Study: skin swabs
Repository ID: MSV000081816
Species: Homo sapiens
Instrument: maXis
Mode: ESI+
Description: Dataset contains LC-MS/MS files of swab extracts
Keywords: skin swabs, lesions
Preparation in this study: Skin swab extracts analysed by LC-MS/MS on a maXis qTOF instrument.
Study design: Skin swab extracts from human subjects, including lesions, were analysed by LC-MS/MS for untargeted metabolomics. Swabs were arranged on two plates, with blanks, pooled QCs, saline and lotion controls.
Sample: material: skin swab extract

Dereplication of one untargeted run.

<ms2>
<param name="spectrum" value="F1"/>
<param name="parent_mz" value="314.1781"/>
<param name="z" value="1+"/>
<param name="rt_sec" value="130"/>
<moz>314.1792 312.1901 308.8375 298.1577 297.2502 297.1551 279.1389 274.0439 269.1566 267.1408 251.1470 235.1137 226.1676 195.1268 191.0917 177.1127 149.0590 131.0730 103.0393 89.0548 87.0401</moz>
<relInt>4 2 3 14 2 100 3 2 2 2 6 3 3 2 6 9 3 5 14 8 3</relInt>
<label>"precursor" "" "" "" "" "C12H25O8+" "" "" "" "" "C11H23O6+" "" "" "" "" "C8H17O4+" "" "" "C4H7O3+" "" ""</label>
</ms2>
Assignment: C12H28NO8+; most likely C12H24O8 as [M+NH4]+. No structure assigned. Estimated probability 0.91.

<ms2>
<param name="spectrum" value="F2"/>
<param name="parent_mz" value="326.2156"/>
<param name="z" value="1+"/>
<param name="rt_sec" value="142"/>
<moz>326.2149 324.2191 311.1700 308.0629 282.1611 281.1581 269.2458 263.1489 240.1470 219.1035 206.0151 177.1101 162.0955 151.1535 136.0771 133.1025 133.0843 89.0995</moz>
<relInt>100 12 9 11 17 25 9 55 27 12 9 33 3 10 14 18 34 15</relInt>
<label>"precursor" "" "" "" "" "C12H25O7+" "" "C12H23O6+" "" "" "" "C8H17O4+" "" "" "C8H10NO+" "C10H13+" "C6H13O3+" ""</label>
</ms2>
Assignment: Composition C14H32NO7+; not identified further. Another ion of the same compound would help confirm this. Estimated probability 0.91.

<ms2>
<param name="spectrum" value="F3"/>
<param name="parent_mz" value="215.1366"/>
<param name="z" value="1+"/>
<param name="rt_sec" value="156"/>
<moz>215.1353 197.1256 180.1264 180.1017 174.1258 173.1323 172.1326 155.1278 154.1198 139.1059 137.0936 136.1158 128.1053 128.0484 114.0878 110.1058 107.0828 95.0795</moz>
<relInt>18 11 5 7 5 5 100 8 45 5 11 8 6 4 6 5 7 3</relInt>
<label>"" "" "" "C10H14NO2+" "" "" "C9H18NO2+" "" "" "" "C4H13N2O3+" "" "C7H14NO+" "" "" "" "C3H11N2O2+" ""</label>
</ms2>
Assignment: C10H19N2O3+; most likely C10H18N2O3 as [M+H]+. No structure assigned. Estimated probability 0.97.
Structure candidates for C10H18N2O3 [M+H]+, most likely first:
Dethiobiotin, CC1NC(=O)NC1CCCCCC(=O)O 38%
2-[1-[(carbamoylamino)methyl]cyclohexyl]acetic acid, NC(=O)NCC1(CC(=O)O)CCCCC1 16%
none of these 46%

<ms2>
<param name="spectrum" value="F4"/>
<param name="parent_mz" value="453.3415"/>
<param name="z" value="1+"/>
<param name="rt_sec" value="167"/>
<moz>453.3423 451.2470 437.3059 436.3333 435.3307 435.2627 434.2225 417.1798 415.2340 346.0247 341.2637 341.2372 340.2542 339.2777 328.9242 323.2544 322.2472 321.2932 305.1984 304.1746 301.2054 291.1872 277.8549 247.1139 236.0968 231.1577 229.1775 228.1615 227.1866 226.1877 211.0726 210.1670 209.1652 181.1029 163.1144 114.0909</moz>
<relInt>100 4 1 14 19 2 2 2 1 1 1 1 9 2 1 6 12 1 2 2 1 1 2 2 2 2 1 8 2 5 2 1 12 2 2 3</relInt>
<label>"precursor" "" "" "" "C24H43N4O3+" "" "" "" "" "" "" "" "" "" "" "C20H35O3+" "C18H32N3O2+" "C20H37N2O+" "" "" "" "" "" "C18H15O+" "" "" "C13H25O3+" "" "C11H23N4O+" "" "" "" "C12H21N2O+" "C14H13+" "" "C6H12NO+"</label>
</ms2>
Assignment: Composition C24H45N4O4+; not identified further. Estimated probability 0.98.

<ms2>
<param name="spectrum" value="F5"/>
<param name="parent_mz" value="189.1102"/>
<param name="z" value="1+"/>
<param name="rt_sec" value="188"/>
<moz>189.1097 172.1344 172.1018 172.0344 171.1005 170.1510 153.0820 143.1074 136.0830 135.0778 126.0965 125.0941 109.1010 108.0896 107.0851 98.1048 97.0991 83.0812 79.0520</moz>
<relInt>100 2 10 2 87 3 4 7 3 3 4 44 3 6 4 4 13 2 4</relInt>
<label>"precursor" "" "" "" "C9H15O3+" "" "" "C8H15O2+" "" "" "" "C8H13O+" "" "" "C8H11+" "" "" "" ""</label>
</ms2>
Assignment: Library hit: Azelaic acid; C9H16O4; [M+H]+; O=C(O)CCCCCCCC(=O)O. (Lipids and lipid-like molecules > Fatty Acyls)

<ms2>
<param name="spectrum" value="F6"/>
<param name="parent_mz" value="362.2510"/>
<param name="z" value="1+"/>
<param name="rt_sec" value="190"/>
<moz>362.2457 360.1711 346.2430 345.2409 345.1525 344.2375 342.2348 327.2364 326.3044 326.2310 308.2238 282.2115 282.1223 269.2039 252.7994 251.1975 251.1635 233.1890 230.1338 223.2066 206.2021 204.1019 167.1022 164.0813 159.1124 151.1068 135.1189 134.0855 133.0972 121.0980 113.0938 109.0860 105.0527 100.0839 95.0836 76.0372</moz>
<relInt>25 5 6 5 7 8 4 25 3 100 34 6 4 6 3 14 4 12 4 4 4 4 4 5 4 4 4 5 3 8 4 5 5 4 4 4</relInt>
<label>"" "" "" "" "" "" "" "" "" "C18H32NO4+" "C18H30NO3+" "" "" "" "" "C16H27O2+" "" "C16H25O+" "" "" "" "" "" "" "" "" "" "" "" "" "" "" "C4H9O3+" "" "" ""</label>
</ms2>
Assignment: C18H36NO6+; most likely C18H35NO6 as [M+H]+. No structure assigned. Estimated probability 0.94.
Structure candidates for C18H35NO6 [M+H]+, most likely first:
O=C(O)CNC(=O)CCCCCCCC(O)C(O)CCCCCCO (in silico) 17%
none of these 83%

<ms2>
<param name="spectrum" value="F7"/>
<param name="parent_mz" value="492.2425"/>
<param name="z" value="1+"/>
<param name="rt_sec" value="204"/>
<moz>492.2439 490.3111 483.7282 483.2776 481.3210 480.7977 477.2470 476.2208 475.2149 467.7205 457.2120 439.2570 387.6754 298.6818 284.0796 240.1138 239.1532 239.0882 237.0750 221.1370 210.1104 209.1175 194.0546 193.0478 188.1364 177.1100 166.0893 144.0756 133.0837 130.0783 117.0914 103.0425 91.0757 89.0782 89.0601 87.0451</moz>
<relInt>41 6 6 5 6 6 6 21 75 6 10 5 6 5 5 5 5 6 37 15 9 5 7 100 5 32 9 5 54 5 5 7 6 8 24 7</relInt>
<label>"precursor" "" "" "" "" "" "" "" "C22H35O11+" "" "" "" "" "" "" "" "" "" "C12H13O5+" "C10H21O5+" "C11H16NO3+" "C12H17O3+" "" "C10H9O4+" "" "C8H17O4+" "" "" "" "" "C6H13O2+" "" "C4H11O2+" "" "C4H9O2+" "C4H7O2+"</label>
</ms2>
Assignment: C22H38NO11+; most likely C22H34O11 as [M+NH4]+. No structure assigned. Likely class: Benzene and substituted derivatives. Estimated probability 0.92.
Structure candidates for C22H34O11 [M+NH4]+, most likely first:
O=C(O)c1ccccc1C(=O)OCCOCCOCCOCCOCCOCCOCCO (in silico) 12%
none of these 88%

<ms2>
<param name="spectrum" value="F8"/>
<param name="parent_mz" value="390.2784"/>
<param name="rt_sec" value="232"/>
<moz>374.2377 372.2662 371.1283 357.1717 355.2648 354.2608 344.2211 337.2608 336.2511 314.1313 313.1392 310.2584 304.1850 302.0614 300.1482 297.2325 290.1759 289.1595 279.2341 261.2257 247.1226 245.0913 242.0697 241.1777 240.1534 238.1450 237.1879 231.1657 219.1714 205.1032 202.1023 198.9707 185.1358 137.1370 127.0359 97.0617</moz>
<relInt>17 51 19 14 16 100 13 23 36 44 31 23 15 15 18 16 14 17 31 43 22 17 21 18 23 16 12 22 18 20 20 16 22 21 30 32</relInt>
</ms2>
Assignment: Unknown.

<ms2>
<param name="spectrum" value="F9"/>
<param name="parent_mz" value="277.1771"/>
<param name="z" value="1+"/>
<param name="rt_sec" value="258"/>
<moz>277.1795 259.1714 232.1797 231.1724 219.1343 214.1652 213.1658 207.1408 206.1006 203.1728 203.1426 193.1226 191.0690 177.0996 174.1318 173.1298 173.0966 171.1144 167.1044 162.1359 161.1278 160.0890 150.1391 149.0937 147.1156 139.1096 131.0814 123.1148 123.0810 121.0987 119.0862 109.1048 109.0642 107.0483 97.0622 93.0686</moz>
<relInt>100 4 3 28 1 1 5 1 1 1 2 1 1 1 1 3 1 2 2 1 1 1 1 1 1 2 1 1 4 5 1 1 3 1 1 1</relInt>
<label>"precursor" "C17H23O2+" "" "C16H23O+" "" "" "C16H21+" "" "" "" "C14H19O+" "" "C11H11O3+" "" "" "" "" "" "" "" "" "" "" "" "" "" "" "" "C8H11O+" "" "" "" "C7H9O+" "C7H7O+" "" ""</label>
</ms2>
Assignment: C17H25O3+; most likely C17H24O3 as [M+H]+. No structure assigned. Estimated probability 0.95.
Structure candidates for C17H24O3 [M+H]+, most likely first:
13-Keto-8(14)-Podocarpen-18-oic acid, CC1(C(=O)O)CCCC2(C)C3CCC(=O)C=C3CCC12 31%
CC(C)=C1CC(C)(C(=O)O)C23CCCC12CC(=O)CC3 7%
CC1(C(=O)O)CCC2C(CCC3=CC(=O)CCC32C)C1 3%
none of these 59%

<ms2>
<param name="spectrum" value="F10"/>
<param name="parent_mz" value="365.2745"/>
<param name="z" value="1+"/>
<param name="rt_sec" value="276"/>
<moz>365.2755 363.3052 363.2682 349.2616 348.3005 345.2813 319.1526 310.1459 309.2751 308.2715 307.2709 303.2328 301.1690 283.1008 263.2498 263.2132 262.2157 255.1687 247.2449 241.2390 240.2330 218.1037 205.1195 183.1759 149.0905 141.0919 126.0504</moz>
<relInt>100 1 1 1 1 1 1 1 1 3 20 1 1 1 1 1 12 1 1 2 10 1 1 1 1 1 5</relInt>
<label>"" "" "" "" "" "" "" "" "" "" "" "" "" "" "C17H31N2+" "C16H27N2O+" "" "" "" "" "C15H30NO+" "" "C11H18NaO2+" "C12H23O+" "C5H13N2O3+" "C8H13O2+" ""</label>
</ms2>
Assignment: Lauramidopropyl betaine, CCCCCCCCCCCC(=O)NCCC[N+](C)(C)CC(=O)[O-] or a close isomer (C19H38N2O3, [M+Na]+). Likely class: Carboxylic acids and derivatives. Estimated probability 0.94.
Structure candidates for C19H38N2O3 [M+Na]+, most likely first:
Lauramidopropyl betaine, CCCCCCCCCCCC(=O)NCCC[N+](C)(C)CC(=O)[O-] 94%
none of these 6%

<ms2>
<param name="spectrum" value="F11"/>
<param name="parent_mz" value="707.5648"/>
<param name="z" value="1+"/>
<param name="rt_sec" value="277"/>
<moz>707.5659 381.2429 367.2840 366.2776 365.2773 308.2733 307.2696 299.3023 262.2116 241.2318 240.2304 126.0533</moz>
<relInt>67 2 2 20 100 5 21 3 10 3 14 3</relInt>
<label>"precursor" "" "" "" "" "" "" "" "" "" "C15H30NO+" ""</label>
</ms2>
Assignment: Composition C38H76N4NaO6+; not identified further. Likely class: Carboxylic acids and derivatives. Estimated probability 0.98.

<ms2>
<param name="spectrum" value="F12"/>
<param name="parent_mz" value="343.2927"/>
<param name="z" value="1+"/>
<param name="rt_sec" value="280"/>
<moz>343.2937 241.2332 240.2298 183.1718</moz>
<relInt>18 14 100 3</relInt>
<label>"precursor" "" "C15H30NO+" ""</label>
</ms2>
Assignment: Composition C19H39N2O3+; not identified further. Likely class: Carboxylic acids and derivatives. Estimated probability 1.00.

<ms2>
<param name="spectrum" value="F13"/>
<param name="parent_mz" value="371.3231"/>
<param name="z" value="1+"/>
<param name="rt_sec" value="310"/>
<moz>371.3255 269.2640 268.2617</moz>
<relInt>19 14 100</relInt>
<label>"precursor" "" "C17H34NO+"</label>
</ms2>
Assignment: Composition C21H43N2O3+; not identified further. Estimated probability 0.99.

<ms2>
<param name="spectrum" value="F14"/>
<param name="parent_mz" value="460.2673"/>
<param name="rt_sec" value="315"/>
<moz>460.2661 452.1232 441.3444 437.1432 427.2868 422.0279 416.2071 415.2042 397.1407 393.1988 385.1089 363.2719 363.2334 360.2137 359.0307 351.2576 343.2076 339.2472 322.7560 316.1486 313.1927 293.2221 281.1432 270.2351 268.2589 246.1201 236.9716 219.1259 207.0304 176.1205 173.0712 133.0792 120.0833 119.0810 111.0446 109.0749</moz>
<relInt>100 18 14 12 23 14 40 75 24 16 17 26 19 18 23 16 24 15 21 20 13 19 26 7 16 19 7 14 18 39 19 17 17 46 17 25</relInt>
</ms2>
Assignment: No confident match or formula.

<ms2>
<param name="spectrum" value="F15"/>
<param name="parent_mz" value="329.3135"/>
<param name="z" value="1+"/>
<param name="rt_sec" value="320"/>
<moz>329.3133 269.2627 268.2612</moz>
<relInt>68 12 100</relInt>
<label>"precursor" "" "C17H34NO+"</label>
</ms2>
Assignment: C19H41N2O2+; most likely C19H40N2O2 as [M+H]+. No structure assigned. Estimated probability 0.96.
Structure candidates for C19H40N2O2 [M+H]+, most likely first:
N,N-dimethyl-3-(tetradecanoylamino)propan-1-amine oxide, CCCCCCCCCCCCCC(=O)NCCC[N+](C)(C)[O-] 50%
none of these 50%

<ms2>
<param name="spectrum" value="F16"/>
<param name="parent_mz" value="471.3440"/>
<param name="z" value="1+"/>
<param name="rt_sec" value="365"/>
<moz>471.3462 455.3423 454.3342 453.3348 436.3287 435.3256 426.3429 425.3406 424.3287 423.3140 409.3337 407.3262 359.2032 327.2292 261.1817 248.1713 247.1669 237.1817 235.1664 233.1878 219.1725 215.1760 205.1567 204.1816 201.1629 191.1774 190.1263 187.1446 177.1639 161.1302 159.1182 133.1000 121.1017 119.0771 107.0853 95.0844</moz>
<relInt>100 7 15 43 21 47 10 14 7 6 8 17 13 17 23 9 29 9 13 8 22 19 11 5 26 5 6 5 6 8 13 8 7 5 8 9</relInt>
<label>"precursor" "" "" "C30H45O3+" "" "C30H43O2+" "" "C29H45O2+" "" "" "" "C29H43O+" "" "C22H31O2+" "C17H25O2+" "" "C16H23O2+" "" "C15H23O2+" "C16H25O+" "C15H23O+" "" "C14H21O+" "" "C15H21+" "C14H23+" "" "" "C13H21+" "" "C12H15+" "C10H13+" "C9H13+" "" "C8H11+" "C7H11+"</label>
</ms2>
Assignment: Composition C30H47O4+; not identified further. Likely class: Prenol lipids. Estimated probability 1.00.

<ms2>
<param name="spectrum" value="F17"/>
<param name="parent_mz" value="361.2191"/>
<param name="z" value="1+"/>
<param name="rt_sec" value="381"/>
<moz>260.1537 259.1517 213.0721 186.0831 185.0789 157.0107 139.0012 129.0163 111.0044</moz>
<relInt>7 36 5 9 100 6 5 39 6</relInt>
<label>"" "C13H23O5+" "" "" "C9H13O4+" "" "" "C5H5O4+" ""</label>
</ms2>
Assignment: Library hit: Tributyl citrate; C18H32O7; [M+H]+; CCCCOC(=O)CC(O)(CC(=O)OCCCC)C(=O)OCCCC.

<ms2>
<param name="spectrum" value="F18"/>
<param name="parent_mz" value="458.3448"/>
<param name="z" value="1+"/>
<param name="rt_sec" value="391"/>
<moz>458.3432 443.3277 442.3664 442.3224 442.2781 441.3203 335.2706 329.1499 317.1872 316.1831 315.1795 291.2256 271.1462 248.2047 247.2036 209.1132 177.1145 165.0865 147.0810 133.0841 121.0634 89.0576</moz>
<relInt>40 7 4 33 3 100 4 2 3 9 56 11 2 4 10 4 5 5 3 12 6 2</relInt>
<label>"precursor" "" "" "" "" "C25H45O6+" "" "" "" "" "C16H27O6+" "" "" "" "C17H27O+" "" "" "" "" "" "C8H9O+" ""</label>
</ms2>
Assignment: C25H48NO6+; most likely C25H44O6 as [M+NH4]+. No structure assigned. Likely class: Benzene and substituted derivatives. Estimated probability 0.94.
Structure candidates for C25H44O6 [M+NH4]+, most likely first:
CCCCCCC(C)(C)c1ccc(OCCOCCOCCOCCOCCO)cc1 50%
CCCCCCCCCc1ccc(OCCOCCOCCOCCOCCO)cc1 6%
CCC(C)CCC(CC)c1ccc(OCCOCCOCCOCCOCCO)cc1 4%
CCCCCC(C)(CC)c1ccc(OCCOCCOCCOCCOCCO)cc1 4%
none of these 36%
